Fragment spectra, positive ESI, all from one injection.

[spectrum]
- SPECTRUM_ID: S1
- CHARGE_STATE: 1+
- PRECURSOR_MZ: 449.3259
81.0705/0.18(C6H9+) 93.0705/0.13(C7H9+) 95.0859/0.13(C7H11+) 107.0861/0.23(C8H11+) 131.0855/0.15(C10H11+) 133.1011/0.16
147.1177/0.18(C11H15+) 159.1172/0.26(C12H15+) 167.0341/0.13(C8H7O4+) 171.1169/0.15(C13H15+) 185.1329/0.15(C14H17+) 211.1484/0.14(C16H19+)
213.1640/0.20(C16H21+) 231.1746/0.20(C16H23O+) 239.1788/0.19 253.1952/0.60 255.2110/0.33(C19H27+ (loss of C8H18O5)) 271.2057/0.72(C19H27O+ (loss of C8H18O4))
287.0915/0.48 395.2953/1.00(C27H39O2+ (loss of 3 H2O)) 413.3053/0.45(C27H41O3+ (loss of 2 H2O)) 431.3148/0.16
The ion is C27H45O5+. Retention 4.4 min.
Candidates, with the chance of each: 0.17 CC(CCC(O)C(C)C1C(O)CC2C3C(O)CC4CC(O)CCC4(C)C3CCC21C)C(=O)O as [M+H-H2O]+; 0.09 CC(CCC(O)C(C)C1CCC2C3C(O)CC4CC(O)CCC4(C)C3CC(O)C12C)C(=O)O as [M+H-H2O]+; 0.03 CC1CCC(C(C)C2CCC3C4C(O)CC5CC(O)CCC5(C)C4CC(O)C23C)OC1=O as [M+H]+; 0.03 CC(CCC(O)C(C)C(=O)O)C1C(O)CC2C3C(O)CC4CC(O)CCC4(C)C3CCC21C as [M+H-H2O]+; 0.68 something else

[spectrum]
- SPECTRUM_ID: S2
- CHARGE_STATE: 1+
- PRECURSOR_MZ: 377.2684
93.0704/0.06(C7H9+) 95.0860/0.09(C7H11+) 107.0860/0.10(C8H11+) 133.1015/0.10 145.1014/0.07(C11H13+) 147.1169/0.14(C11H15+)
159.1169/0.11(C12H15+) 161.1326/0.09(C12H17+) 171.1171/0.08(C13H15+) 173.1325/0.07(C13H17+) 185.1327/0.12(C14H17+ (loss of C9H20O4)) 199.1480/0.07(C15H19+ (loss of C8H18O4))
241.1951/0.16(C18H25+ (loss of C5H12O4)) 251.1794/0.33 269.1899/0.66 287.2007/0.24(C19H27O2+ (loss of C4H10O2)) 305.2109/1.00(C19H29O3+ (loss of C4H8O)) 323.2372/0.15(C23H31O+ (loss of 3 H2O))
341.2100/0.07 341.2471/0.52 359.2582/0.27(C23H35O3+ (loss of H2O)) 377.2701/0.19(C23H37O4+ precursor)
The ion is C23H37O4+. Likely class: Steroids and steroid derivatives. Retention 4.4 min.

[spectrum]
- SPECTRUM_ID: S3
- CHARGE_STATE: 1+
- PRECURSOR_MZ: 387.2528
81.0705/0.08(C6H9+) 93.0705/0.09(C7H9+) 95.0861/0.12(C7H11+) 145.1012/0.09(C11H13+) 157.1012/0.13(C12H13+) 183.1172/0.09(C14H15+)
195.1178/0.11(C15H15+ (loss of C9H20O4)) 197.1327/0.09(C15H17+ (loss of C9H18O4)) 209.1327/0.18(C16H17+ (loss of C8H18O4)) 223.1484/0.10(C17H19+ (loss of C7H16O4)) 225.1280/0.08(C16H17O+ (loss of C8H18O3)) 227.1433/0.12(C16H19O+ (loss of C8H16O3))
243.1381/0.11(C16H19O2+ (loss of C8H16O2)) 269.1545/0.09(C18H21O2+ (loss of C6H14O2)) 305.2264/0.09(C23H29+ (loss of CH6O4)) 315.2111/0.11(C24H27+ (loss of H8O4)) 323.2368/0.10(C23H31O+ (loss of CH2O2 + H2O)) 333.2213/0.43(C24H29O+ (loss of 3 H2O))
341.2480/0.13(C23H33O2+ (loss of CH2O2)) 351.2320/0.90(C24H31O2+ (loss of 2 H2O)) 369.2427/1.00(C24H33O3+ (loss of H2O)) 387.2531/0.77(C24H35O4+ precursor)
The ion is C24H35O4+. Likely class: Steroids and steroid derivatives. Retention 4.4 min.

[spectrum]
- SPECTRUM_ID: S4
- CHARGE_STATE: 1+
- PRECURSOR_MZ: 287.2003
81.0704/0.07(C6H9+) 91.0548/0.06(C7H7+ (loss of C12H20O2)) 93.0702/0.11(C7H9+ (loss of C12H18O2)) 95.0860/0.07(C7H11+ (loss of C12H16O2)) 105.0700/0.09(C8H9+ (loss of C11H18O2)) 107.0857/0.06(C8H11+ (loss of C11H16O2))
119.0858/0.07(C9H11+ (loss of C10H16O2)) 121.1012/0.07 131.0859/0.05(C10H11+ (loss of C9H16O2)) 133.1013/0.11 135.1168/0.05(C10H15+ (loss of C9H12O2)) 145.1011/0.14(C11H13+ (loss of C8H14O2))
147.1170/0.05(C11H15+ (loss of C8H12O2)) 153.0909/0.06(C9H13O2+ (loss of C10H14)) 159.1174/0.17(C12H15+ (loss of C7H12O2)) 161.0963/0.04(C11H13O+ (loss of C8H14O)) 173.1321/0.05(C13H17+ (loss of C6H10O2)) 225.1638/0.06(C17H21+ (loss of C2H6O2))
227.1798/0.14(C17H23+ (loss of C2H4O2)) 251.1794/0.12(C19H23+ (loss of 2 H2O)) 269.1897/0.19(C19H25O+ (loss of H2O)) 287.2003/1.00(C19H27O2+ precursor)
The ion is C19H27O2+. Retention 4.4 min.

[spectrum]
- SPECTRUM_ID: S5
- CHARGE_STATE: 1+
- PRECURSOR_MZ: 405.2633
95.0847/0.12(C7H11+) 107.0846/0.10 133.1014/0.10 145.1012/0.12(C11H13+) 157.1014/0.12(C12H13+) 159.1170/0.11(C12H15+)
169.1012/0.08(C13H13+) 197.1327/0.11(C15H17+) 209.1327/0.11(C16H17+ (loss of C8H20O5)) 211.1486/0.11(C16H19+ (loss of C8H18O5)) 223.1483/0.12 225.1637/0.09(C17H21+ (loss of C7H16O5))
227.1430/0.09(C16H19O+ (loss of C8H18O4)) 287.1640/0.08(C18H23O3+ (loss of C6H14O2)) 305.2265/0.15(C23H29+ (loss of CH8O5)) 323.2368/0.21(C23H31O+ (loss of CH6O4)) 333.2214/0.30(C24H29O+ (loss of H8O4)) 341.2475/0.18(C23H33O2+ (loss of CH2O2 + H2O))
351.2321/0.82(C24H31O2+ (loss of 3 H2O)) 369.2426/1.00(C24H33O3+ (loss of 2 H2O)) 387.2532/0.58(C24H35O4+ (loss of H2O)) 405.2643/0.25(C24H37O5+ precursor)
The ion is C24H37O5+. Retention 4.4 min.

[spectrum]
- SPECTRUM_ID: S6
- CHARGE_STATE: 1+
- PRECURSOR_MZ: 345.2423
81.0706/0.15(C6H9+) 105.0703/0.12(C8H9+) 107.0858/0.13(C8H11+) 121.1015/0.14 131.0860/0.12(C10H11+) 133.1011/0.15
143.0859/0.14(C11H11+) 145.1012/0.23(C11H13+) 147.1166/0.16(C11H15+ (loss of C11H18O3)) 159.1170/0.32(C12H15+ (loss of C10H18O3)) 161.1329/0.14(C12H17+ (loss of C10H16O3)) 171.1169/0.18(C13H15+ (loss of C9H18O3))
173.1327/0.18(C13H17+ (loss of C9H16O3)) 199.1478/0.12(C15H19+ (loss of C7H14O3)) 253.1952/0.53 271.2052/0.14 281.2267/0.21(C21H29+ (loss of CH2O2 + H2O)) 291.2117/0.17
301.2168/0.12 309.2222/0.19(C22H29O+ (loss of 2 H2O)) 327.2318/1.00(C22H31O2+ (loss of H2O)) 345.2422/0.66(C22H33O3+ precursor)
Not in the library, but it fragments like pregnenolone (CC(=O)C1CCC2C3CC=C4CC(O)CCC4(C)C3CCC12C) offset by +27.9949 = +CO. Formula C22H32O3, [M+H]+. The scaffold is a hypothesis. Retention 4.4 min.

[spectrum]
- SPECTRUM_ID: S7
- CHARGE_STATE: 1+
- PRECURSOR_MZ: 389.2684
81.0696/0.09(C6H9+) 93.0694/0.07(C7H9+) 95.0849/0.13(C7H11+) 107.0859/0.08(C8H11+) 119.0858/0.08(C9H11+) 121.1015/0.08
133.1013/0.08 135.1169/0.07(C10H15+) 145.1013/0.11(C11H13+) 147.1170/0.10(C11H15+) 157.1013/0.15(C12H13+) 159.1170/0.15(C12H15+)
171.1169/0.08(C13H15+) 197.1326/0.10(C15H17+ (loss of C9H20O4)) 199.1484/0.08(C15H19+ (loss of C9H18O4)) 211.1484/0.13(C16H19+ (loss of C8H18O4)) 225.1637/0.08(C17H21+ (loss of C7H16O4)) 317.2266/0.11(C24H29+ (loss of H8O4))
335.2370/0.28(C24H31O+ (loss of 3 H2O)) 353.2476/1.00(C24H33O2+ (loss of 2 H2O)) 371.2580/0.73(C24H35O3+ (loss of H2O)) 389.2688/0.30(C24H37O4+ precursor)
The ion is C24H37O4+. Likely class: Steroids and steroid derivatives. Retention 4.4 min.

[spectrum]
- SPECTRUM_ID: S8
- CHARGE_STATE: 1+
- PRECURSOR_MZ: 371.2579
81.0705/0.07(C6H9+) 93.0704/0.06(C7H9+) 95.0860/0.10(C7H11+) 105.0703/0.06(C8H9+) 107.0860/0.06(C8H11+) 119.0858/0.06(C9H11+)
121.1014/0.05 133.1014/0.06 145.1012/0.10(C11H13+) 147.1169/0.06(C11H15+) 157.1013/0.10(C12H13+) 159.1169/0.11(C12H15+)
183.1169/0.06(C14H15+ (loss of C10H20O3)) 185.1328/0.06(C14H17+ (loss of C10H18O3)) 197.1325/0.08(C15H17+ (loss of C9H18O3)) 211.1482/0.11(C16H19+ (loss of C8H16O3)) 225.1638/0.08(C17H21+ (loss of C7H14O3)) 245.1537/0.06(C16H21O2+ (loss of C8H14O))
317.2267/0.09(C24H29+ (loss of 3 H2O)) 335.2370/0.21(C24H31O+ (loss of 2 H2O)) 353.2476/1.00(C24H33O2+ (loss of H2O)) 371.2582/0.63(C24H35O3+ precursor)
The ion is C24H35O3+. Likely class: Steroids and steroid derivatives. May be an in-source fragment. Retention 4.4 min.

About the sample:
Organism or sample type: Mus musculus
Acquired on: Q Exactive
Treatment: iron-supplemented diet (0.6% Fe)
Health: healthy
Time: day 26
Diet phase: returned to normal diet
Extract: methanol-water (4:1)
Method: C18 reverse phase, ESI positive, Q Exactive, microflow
Material: feces
Data set: 09182020 Mouse diet study microflow
MassIVE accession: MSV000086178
